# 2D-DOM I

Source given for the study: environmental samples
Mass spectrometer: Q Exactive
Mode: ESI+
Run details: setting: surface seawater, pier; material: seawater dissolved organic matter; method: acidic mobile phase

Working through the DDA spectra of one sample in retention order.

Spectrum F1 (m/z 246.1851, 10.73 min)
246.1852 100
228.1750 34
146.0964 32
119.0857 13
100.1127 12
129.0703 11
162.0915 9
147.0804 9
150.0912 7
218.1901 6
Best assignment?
Main product ions: 228.1750 C16H22N+, 146.0964 C10H12N+, 119.0857 C9H11+, 100.1127 C6H14N+. The ion is C16H24NO+. Confidence 0.95.

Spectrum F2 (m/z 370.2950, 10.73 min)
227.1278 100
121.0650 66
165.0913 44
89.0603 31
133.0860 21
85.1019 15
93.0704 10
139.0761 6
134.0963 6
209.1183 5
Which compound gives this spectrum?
Likely formula C21H36O4 ([M+NH4]+, ion C21H40NO4+). Likely class: Phenol ethers. Confidence 0.99.
Structure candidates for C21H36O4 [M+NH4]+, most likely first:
  CCCCCCC(C)(C)c1ccc(OCCOCCOCCO)cc1, p=0.29
  not listed, p=0.71

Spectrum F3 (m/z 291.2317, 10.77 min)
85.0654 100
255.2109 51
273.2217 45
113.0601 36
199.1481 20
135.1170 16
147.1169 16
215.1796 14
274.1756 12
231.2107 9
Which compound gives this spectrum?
Peaks explained: 255.2109 C19H27+, 85.0654 C5H9O+. Likely formula C19H30O2 ([M+H]+, ion C19H31O2+). Confidence 0.75.
